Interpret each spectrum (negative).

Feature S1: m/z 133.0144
133.014 / 19 = C4H5O5- (precursor)
116.007 / 3
115.004 / 100 = C4H3O4- (H2O lost)
105.035 / 11
95.050 / 5
89.024 / 8 = C3H5O3- (CO2 lost)
87.008 / 2
77.040 / 5
72.993 / 23 = C2HO3- (C2H4O2 lost)
71.014 / 81 = C3H3O2- (CH2O3 lost)
What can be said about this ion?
The ion is C4H5O5-. Estimated probability 1.00. Collision energy 27.5.

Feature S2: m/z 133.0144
133.014 / 24 = C4H5O5- (precursor)
116.007 / 3
115.004 / 100 = C4H3O4- (H2O lost)
105.035 / 17
95.050 / 6
89.024 / 10 = C3H5O3- (CO2 lost)
77.040 / 9
72.993 / 23 = C2HO3- (C2H4O2 lost)
71.014 / 81 = C3H3O2- (CH2O3 lost)
59.014 / 2
What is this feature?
The ion is C4H5O5-. Estimated probability 1.00. Collision energy 27.5.

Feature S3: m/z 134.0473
134.047 / 100 = C5H4N5- (precursor)
108.040 / 1
107.036 / 37 = C4H3N4- (HCN lost)
92.025 / 9 = C4H2N3- (CH2N2 lost)
70.974 / 1
68.025 / 1
65.014 / 2 = C3HN2- (C2H3N3 lost)
Identity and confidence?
C5H5N5, seen as [M-H]-; assigned to Adenine, Nc1nc[nH]c2ncnc1-2. Estimated probability 0.95. Collision energy 27.5.
Possible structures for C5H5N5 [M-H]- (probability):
  Adenine, Nc1nc[nH]c2ncnc1-2, p=0.95
  something else, p=0.05

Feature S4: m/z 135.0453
135.045 / 100 = C8H7O2- (precursor)
123.045 / 3
117.035 / 2 = C8H5O- (H2O lost)
108.022 / 4 = C6H4O2-•
107.050 / 22 = C7H7O- (CO lost)
106.043 / 5 = C7H6O-•
93.035 / 4 = C6H5O- (C2H2O lost)
91.056 / 1 = C7H7- (CO2 lost)
89.040 / 1 = C7H5- (CH2O2 lost)
75.009 / 2
Annotation?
The ion is C8H7O2-. Estimated probability 1.00. Collision energy 27.5.

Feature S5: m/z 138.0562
138.056 / 100 = C7H8NO2- (precursor)
124.036 / 2
123.033 / 69 = C6H5NO2-•
122.026 / 2
111.009 / 2
108.022 / 13 = C6H4O2-•
Which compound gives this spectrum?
The ion is C7H8NO2-. Estimated probability 1.00. Collision energy 27.5.

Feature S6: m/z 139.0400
139.040 / 100 = C7H7O3- (precursor)
124.016 / 11 = C6H4O3-•
121.029 / 32 = C7H5O2- (H2O lost)
111.045 / 6 = C6H7O2- (CO lost)
111.009 / 69 = C5H3O3- (C2H4 lost)
93.035 / 47 = C6H5O- (CH2O2 lost)
83.014 / 16 = C4H3O2- (C3H4O lost)
68.998 / 9 = C3HO2- (C4H6O lost)
67.019 / 18 = C4H3O- (C3H4O2 lost)
55.019 / 20 = C3H3O- (C4H4O2 lost)
Best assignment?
The ion is C7H7O3-. Estimated probability 0.99. Collision energy 27.5.

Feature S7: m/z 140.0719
140.072 / 100 = C7H10NO2- (precursor)
113.024 / 1
112.041 / 1 = C5H6NO2- (C2H4 lost)
111.009 / 1
97.029 / 1 = C5H5O2- (C2H5N lost)
95.014 / 1 = C5H3O2- (C2H7N lost)
85.030 / 1 = C4H5O2- (C3H5N lost)
69.035 / 1 = C4H5O- (C3H5NO lost)
68.998 / 1 = C3HO2- (C4H9N lost)
67.019 / 1 = C4H3O- (C3H7NO lost)
What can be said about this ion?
The ion is C7H10NO2-. Estimated probability 1.00. Collision energy 27.5.

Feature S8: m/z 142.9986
142.999 / 100 = C5H3O5- (precursor)
140.983 / 16
124.988 / 80
112.988 / 43 = C4HO4- (CH2O lost)
96.993 / 29 = C4HO3- (CH2O2 lost)
87.009 / 14 = C3H3O3- (C2O2 lost)
83.014 / 11
71.014 / 67 = C3H3O2- (C2O3 lost)
59.014 / 15 = C2H3O2- (C3O3 lost)
53.003 / 26 = C3HO- (C2H2O4 lost)
Annotation?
The ion is C5H3O5-. Estimated probability 1.00. Collision energy 27.5.

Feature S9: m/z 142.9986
142.999 / 100 = C5H3O5- (precursor)
140.983 / 12
124.988 / 87
112.988 / 39 = C4HO4- (CH2O lost)
96.993 / 26 = C4HO3- (CH2O2 lost)
87.009 / 17 = C3H3O3- (C2O2 lost)
71.014 / 66 = C3H3O2- (C2O3 lost)
68.998 / 9 = C3HO2- (C2H2O3 lost)
59.014 / 9 = C2H3O2- (C3O3 lost)
53.003 / 22 = C3HO- (C2H2O4 lost)
What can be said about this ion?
The ion is C5H3O5-. Estimated probability 1.00. Collision energy 27.5.

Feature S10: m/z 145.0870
145.087 / 32 = C7H13O3- (precursor)
117.035 / 5
100.085 / 3
99.082 / 100 = C6H11O- (CH2O2 lost)
97.066 / 3
83.050 / 4 = C5H7O- (C2H6O2 lost)
Which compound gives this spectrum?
The ion is C7H13O3-. Estimated probability 1.00. Collision energy 27.5.

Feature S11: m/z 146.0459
146.046 / 13 = C5H8NO4- (precursor)
128.035 / 36 = C5H6NO3- (H2O lost)
103.059 / 2
102.056 / 100 = C4H8NO2- (CO2 lost)
71.014 / 3
59.014 / 8 = C2H3O2- acetate or sugar cross-ring ion
Which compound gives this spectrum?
C5H9NO4, seen as [M-H]-; assigned to glutamic acid, NC(CCC(=O)O)C(=O)O. Class: Carboxylic acids and derivatives. Estimated probability 0.95. Collision energy 27.5.
Possible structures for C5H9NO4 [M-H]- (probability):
  glutamic acid, NC(CCC(=O)O)C(=O)O, p=0.95
  something else, p=0.05

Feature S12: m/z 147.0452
147.045 / 100 = C9H7O2- (precursor)
135.045 / 12
129.019 / 14
119.050 / 31 = C8H7O- (CO lost)
99.009 / 11
84.993 / 10
75.009 / 31
72.993 / 11
71.014 / 58 = C3H3O2- (C6H4 lost)
59.014 / 75 = C2H3O2- (C7H4 lost)
Identity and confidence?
The ion is C9H7O2-. Estimated probability 1.00. Collision energy 27.5.

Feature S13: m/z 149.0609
149.060 / 4 = C9H9O2- (precursor)
135.041 / 5
134.038 / 100 = C8H6O2-•
121.030 / 9 = C7H5O2- (C2H4 lost)
93.035 / 3
89.024 / 2
Identity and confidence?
The ion is C9H9O2-. Class: Phenols. Estimated probability 1.00. Collision energy 27.5.

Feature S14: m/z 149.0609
149.061 / 4 = C9H9O2- (precursor)
135.041 / 5
134.037 / 100 = C8H6O2-•
121.029 / 5 = C7H5O2- (C2H4 lost)
93.035 / 2
89.024 / 3
59.014 / 3
Annotation?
The ion is C9H9O2-. Class: Phenols. Estimated probability 1.00. Collision energy 27.5.

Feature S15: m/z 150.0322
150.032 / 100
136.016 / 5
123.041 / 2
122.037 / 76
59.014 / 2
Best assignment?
No confident match or formula. Collision energy 27.5.

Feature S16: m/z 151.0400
151.040 / 61 = C8H7O3- (precursor)
136.017 / 27 = C7H4O3-•
133.029 / 20 = C8H5O2- (H2O lost)
123.045 / 100 = C7H7O2- (CO lost)
122.038 / 14 = C7H6O2-•
108.022 / 31 = C6H4O2-•
107.050 / 12 = C7H7O- (CO2 lost)
105.035 / 16 = C7H5O- (CH2O2 lost)
95.050 / 12 = C6H7O- (C2O2 lost)
81.034 / 12 = C5H5O- (C3H2O2 lost)
Identity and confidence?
The ion is C8H7O3-. Estimated probability 1.00. Collision energy 27.5.

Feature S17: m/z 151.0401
151.040 / 50 = C8H7O3- (precursor)
136.017 / 20 = C7H4O3-•
123.045 / 100 = C7H7O2- (CO lost)
122.037 / 16 = C7H6O2-•
109.030 / 14 = C6H5O2- (C2H2O lost)
108.022 / 28 = C6H4O2-•
107.050 / 10 = C7H7O- (CO2 lost)
105.035 / 11 = C7H5O- (CH2O2 lost)
95.050 / 9 = C6H7O- (C2O2 lost)
81.035 / 10 = C5H5O- (C3H2O2 lost)
Which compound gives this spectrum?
The ion is C8H7O3-. Estimated probability 1.00. Collision energy 27.5.

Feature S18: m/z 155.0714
155.072 / 31 = C8H11O3- (precursor)
127.077 / 48 = C7H11O2- (CO lost)
125.061 / 33 = C7H9O2- (CH2O lost)
113.061 / 22 = C6H9O2- (C2H2O lost)
107.050 / 100 = C7H7O- (CH4O2 lost)
99.082 / 52 = C6H11O- (C2O2 lost)
97.066 / 23 = C6H9O- (C2H2O2 lost)
95.050 / 49 = C6H7O- (C2H4O2 lost)
86.001 / 23
59.014 / 84 = C2H3O2- (C6H8O lost)
Annotation?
The ion is C8H11O3-. Estimated probability 1.00. Collision energy 27.5.

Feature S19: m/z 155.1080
155.108 / 100 = C9H15O2- (precursor)
140.012 / 3
137.097 / 4 = C9H13O- (H2O lost)
127.004 / 2
114.056 / 2
111.009 / 2
85.030 / 3 = C4H5O2- (C5H10 lost)
83.014 / 3 = C4H3O2- (C5H12 lost)
73.030 / 3 = C3H5O2- (C6H10 lost)
55.019 / 2 = C3H3O-
Best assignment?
Likely formula C9H16O2 ([M-H]-, ion C9H15O2-). Class: Fatty Acyls. Estimated probability 0.97. Collision energy 27.5.
Possible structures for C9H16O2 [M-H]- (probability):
  2,6-Dimethyl-5-heptenoic acid, CC(C)=CCCC(C)C(=O)O, p=0.18
  CC=C(C)CCC(C)C(=O)O (in silico), p=0.06
  something else, p=0.76

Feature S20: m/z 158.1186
158.119 / 100 = C8H16NO2- (precursor)
129.019 / 8
116.929 / 5
116.072 / 5 = C5H10NO2- (C3H6 lost)
111.009 / 8
87.009 / 6
85.066 / 5 = C5H9O- (C3H7NO lost)
85.030 / 5 = C4H5O2- (C4H11N lost)
73.029 / 11 = C3H5O2- (C5H11N lost)
71.014 / 10 = C3H3O2- (C5H13N lost)
What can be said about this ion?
Likely formula C8H17NO2 ([M-H]-, ion C8H16NO2-). Estimated probability 0.91. Collision energy 27.5.

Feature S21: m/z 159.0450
159.045 / 100 = C10H7O2- (precursor)
149.061 / 14
131.051 / 4 = C9H7O- (CO lost)
130.042 / 42 = C9H6O-•
103.055 / 12 = C8H7- (C2O2 lost)
102.047 / 4
65.003 / 1
Which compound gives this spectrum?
Likely formula C10H8O2 ([M-H]-, ion C10H7O2-). Estimated probability 0.99. Collision energy 27.5.

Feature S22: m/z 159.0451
159.045 / 100 = C10H7O2- (precursor)
149.061 / 14
131.051 / 3 = C9H7O- (CO lost)
130.042 / 41 = C9H6O-•
103.055 / 12 = C8H7- (C2O2 lost)
102.048 / 4
65.003 / 1
Which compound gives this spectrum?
Likely formula C10H8O2 ([M-H]-, ion C10H7O2-). Estimated probability 0.99. Collision energy 27.5.

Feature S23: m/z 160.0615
160.062 / 27 = C6H10NO4- (precursor)
130.051 / 19 = C5H8NO3- (CH2O lost)
118.051 / 12 = C4H8NO3- (C2H2O lost)
98.061 / 9 = C5H8NO- (CH2O3 lost)
88.040 / 100 = C3H6NO2- (C3H4O2 lost)
85.030 / 7 = C4H5O2- (C2H5NO2 lost)
84.045 / 23 = C4H6NO- (C2H4O3 lost)
59.014 / 8 = C2H3O2-
58.030 / 40 = C2H4NO-
57.034 / 11 = C3H5O-
What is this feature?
Likely formula C6H11NO4 ([M-H]-, ion C6H10NO4-). Class: Carboxylic acids and derivatives. Estimated probability 0.99. Collision energy 27.5.

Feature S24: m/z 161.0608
161.061 / 100 = C10H9O2- (precursor)
151.076 / 23
146.037 / 7 = C9H6O2-•
133.066 / 5 = C9H9O- (CO lost)
133.030 / 10 = C8H5O2- (C2H4 lost)
105.071 / 24 = C8H9- (C2O2 lost)
85.029 / 6 = C4H5O2- (C6H4 lost)
73.029 / 3 = C3H5O2- (C7H4 lost)
71.014 / 4 = C3H3O2- (C7H6 lost)
59.014 / 5 = C2H3O2-
Which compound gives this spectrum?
Likely formula C10H10O2 ([M-H]-, ion C10H9O2-). Estimated probability 0.91. Collision energy 27.5.
Possible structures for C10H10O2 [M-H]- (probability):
  6-ethyl-1-benzofuran-4-ol, CCc1cc(O)c2ccoc2c1, p=0.05
  3,7-dimethyl-1-benzofuran-5-ol, Cc1coc2c(C)cc(O)cc12, p=0.05
  6-ethyl-1-benzofuran-5-ol, CCc1cc2occc2cc1O, p=0.04
  5-ethyl-1-benzofuran-3-ol, CCc1ccc2occ(O)c2c1, p=0.03
  something else, p=0.83

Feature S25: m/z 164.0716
164.072 / 46 = C9H10NO2- (precursor)
148.049 / 3
147.045 / 100 = C9H7O2- (NH3 lost)
121.030 / 2
119.050 / 2
103.055 / 8 = C8H7- (CH3NO2 lost)
91.056 / 4
72.009 / 42 = C2H2NO2- (C7H8 lost)
What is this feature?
C9H11NO2, seen as [M-H]-; assigned to Phenylalanine, NC(Cc1ccccc1)C(=O)O. Class: Carboxylic acids and derivatives. Estimated probability 0.97. Collision energy 27.5.
Possible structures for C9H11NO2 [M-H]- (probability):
  Phenylalanine, NC(Cc1ccccc1)C(=O)O, p=0.97
  something else, p=0.03

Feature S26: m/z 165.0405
165.040 / 74 = C5H9O6- (precursor)
147.030 / 10 = C5H7O5- (H2O lost)
129.019 / 11 = C5H5O4- (2 H2O lost)
105.019 / 68 = C3H5O4- (C2H4O2 lost)
99.009 / 14 = C4H3O3- (CH6O3 lost)
87.009 / 92 = C3H3O3- (C2H6O3 lost)
75.009 / 100 = C2H3O3- (C3H6O3 lost)
72.993 / 12 = C2HO3- (C3H8O3 lost)
71.014 / 11 = C3H3O2- (C2H6O4 lost)
59.014 / 17 = C2H3O2-
Identity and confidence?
The ion is C5H9O6-. Class: Organooxygen compounds. Estimated probability 1.00. Collision energy 27.5.

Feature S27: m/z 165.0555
165.055 / 10 = C9H9O3- (precursor)
151.036 / 3
150.032 / 100 = C8H6O3-•
122.037 / 11 = C7H6O2-•
121.030 / 4
What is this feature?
The ion is C9H9O3-. Estimated probability 1.00. Collision energy 27.5.

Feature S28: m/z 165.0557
165.056 / 100 = C9H9O3- (precursor)
150.032 / 28 = C8H6O3-•
147.045 / 7 = C9H7O2- (H2O lost)
137.025 / 12 = C7H5O3- (C2H4 lost)
121.066 / 33 = C8H9O- (CO2 lost)
121.030 / 84 = C7H5O2- (C2H4O lost)
119.050 / 11 = C8H7O- (CH2O2 lost)
93.035 / 38 = C6H5O- (C3H4O2 lost)
75.009 / 13 = C2H3O3- (C7H6 lost)
59.014 / 52 = C2H3O2-
Best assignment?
The ion is C9H9O3-. Estimated probability 1.00. Collision energy 27.5.

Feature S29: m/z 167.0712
167.071 / 63 = C9H11O3- (precursor)
152.012 / 19
149.061 / 62 = C9H9O2- (H2O lost)
139.076 / 100 = C8H11O2- (CO lost)
124.017 / 32 = C6H4O3-•
123.045 / 32 = C7H7O2- (C2H4O lost)
121.066 / 20 = C8H9O- (CH2O2 lost)
112.017 / 21 = C5H4O3-•
111.082 / 48 = C7H11O- (C2O2 lost)
97.066 / 17 = C6H9O- (C3H2O2 lost)
What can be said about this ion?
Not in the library, but it fragments like Terrein (CC=CC1=CC(=O)C(O)C1O) offset by +14.0157 = +CH2. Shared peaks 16, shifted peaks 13. So [M-H]- of C9H12O3. Most simply one more CH2 (methylated form or homolog), position undetermined. The scaffold is a hypothesis. Collision energy 27.5.

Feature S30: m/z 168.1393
168.139 / 7 = C10H18NO- (precursor)
125.024 / 7
58.030 / 100 = C2H4NO-
Identity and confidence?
Likely formula C10H19NO ([M-H]-, ion C10H18NO-). Estimated probability 0.98. Collision energy 27.5.

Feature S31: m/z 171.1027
171.103 / 100 = C9H15O3- (precursor)
153.092 / 2 = C9H13O2- (H2O lost)
127.113 / 7 = C8H15O- (CO2 lost)
127.077 / 5 = C7H11O2- (C2H4O lost)
125.097 / 4 = C8H13O- (CH2O2 lost)
99.926 / 4
99.009 / 3 = C4H3O3- (C5H12 lost)
89.024 / 1 = C3H5O3- (C6H10 lost)
68.998 / 1 = C3HO2-
65.003 / 1 = C4HO-
What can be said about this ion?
The ion is C9H15O3-. Estimated probability 1.00. Collision energy 27.5.

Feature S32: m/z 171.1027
171.103 / 100 = C9H15O3- (precursor)
153.092 / 1 = C9H13O2- (H2O lost)
127.113 / 7 = C8H15O- (CO2 lost)
127.076 / 5 = C7H11O2- (C2H4O lost)
125.097 / 3 = C8H13O- (CH2O2 lost)
99.926 / 5
99.009 / 3 = C4H3O3- (C5H12 lost)
89.024 / 1 = C3H5O3- (C6H10 lost)
65.003 / 1 = C4HO-
61.988 / 1
What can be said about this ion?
The ion is C9H15O3-. Estimated probability 1.00. Collision energy 27.5.

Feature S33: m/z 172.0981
172.098 / 11 = C8H14NO3- (precursor)
131.091 / 2
130.087 / 100 = C6H12NO2- (C2H2O lost)
128.108 / 3
93.035 / 9 = C6H5O- (C2H9NO2 lost)
67.019 / 3
What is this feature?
Likely formula C8H15NO3 ([M-H]-, ion C8H14NO3-). Class: Carboxylic acids and derivatives. Estimated probability 1.00. Collision energy 27.5.
Possible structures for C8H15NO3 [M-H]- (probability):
  N-acetyl-l-leucine, CC(=O)NC(CC(C)C)C(=O)O, p=0.06
  N-acetyl-d-norleucine, CCCCC(NC(C)=O)C(=O)O, p=0.06
  N-Acetyl-allo-isoleucine, CCC(C)C(NC(C)=O)C(=O)O, p=0.05
  something else, p=0.83

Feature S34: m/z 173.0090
173.009 / 11 = C6H5O6- (precursor)
142.999 / 60 = C5H3O5- (CH2O lost)
124.988 / 31
112.988 / 26 = C4HO4- from *C1OC(=O)C(=O)C1=O
111.009 / 27 = C5H3O3- (CH2O3 lost)
99.009 / 34 = C4H3O3- (C2H2O3 lost)
93.035 / 16
83.014 / 9 = C4H3O2- (C2H2O4 lost)
73.029 / 9 = C3H5O2- (C3O4 lost)
71.014 / 100 = C3H3O2-
What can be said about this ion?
Neutral formula C6H6O6 ([M-H]-); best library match Dehydroascorbic acid, SMILES OCC(O)C1OC(=O)C(=O)C1=O. (Lactones). Collision energy 27.5.

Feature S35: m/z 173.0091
173.009 / 11 = C6H5O6- (precursor)
142.999 / 60 = C5H3O5- (CH2O lost)
124.988 / 31
112.988 / 22 = C4HO4- from *C1OC(=O)C(=O)C1=O
111.045 / 12
111.009 / 10 = C5H3O3- (CH2O3 lost)
99.009 / 38 = C4H3O3- (C2H2O3 lost)
93.035 / 14
72.993 / 10 = C2HO3-
71.014 / 100 = C3H3O2-
Annotation?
C6H6O6, seen as [M-H]-. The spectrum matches Dehydroascorbic acid, O=C1OC(C(O)CO)C(=O)C1=O (MSI level 2). Stereochemistry is not determined. Collision energy 27.5.

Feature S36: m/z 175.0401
175.040 / 100 = C10H7O3- (precursor)
147.045 / 30 = C9H7O2- (CO lost)
133.030 / 29 = C8H5O2- (C2H2O lost)
131.050 / 17 = C9H7O- (CO2 lost)
119.050 / 5 = C8H7O- (C2O2 lost)
87.009 / 7 = C3H3O3- (C7H4 lost)
85.030 / 5
71.014 / 5 = C3H3O2-
67.019 / 16 = C4H3O-
59.014 / 15 = C2H3O2-
Best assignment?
Likely formula C10H8O3 ([M-H]-, ion C10H7O3-). Estimated probability 1.00. Collision energy 27.5.
Possible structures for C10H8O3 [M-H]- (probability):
  4-Methylumbelliferone, Cc1cc(=O)oc2cc(O)ccc12, p=0.17
  pent-2-en-4-ynyl furan-2-carboxylate, C#CC=CCOC(=O)c1ccco1, p=0.05
  8-Hydroxy-4-methylcoumarin, Cc1cc(=O)oc2c(O)cccc12, p=0.04
  2-(furan-2-yl)benzene-1,3-diol, Oc1cccc(O)c1-c1ccco1, p=0.04
  something else, p=0.70

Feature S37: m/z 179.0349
179.035 / 13 = C9H7O4- (precursor)
161.045 / 4
136.048 / 3
135.045 / 100 = C8H7O2- (CO2 lost)
134.037 / 8
107.050 / 2
99.009 / 2
87.009 / 8 = C3H3O3- (C6H4O lost)
71.014 / 4
59.014 / 3
Which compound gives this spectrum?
The ion is C9H7O4-. Class: Cinnamic acids and derivatives. Estimated probability 1.00. Collision energy 27.5.

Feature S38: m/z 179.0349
179.035 / 14 = C9H7O4- (precursor)
136.048 / 3
135.045 / 100 = C8H7O2- (CO2 lost)
134.037 / 7
What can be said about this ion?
The ion is C9H7O4-. Class: Cinnamic acids and derivatives. Estimated probability 1.00. Collision energy 27.5.

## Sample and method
Organism listed for the study: Ficus carica
MS platform: Q Exactive
Title: Reference metabolome of Ficus carica, several tissues, redundant spectra removed
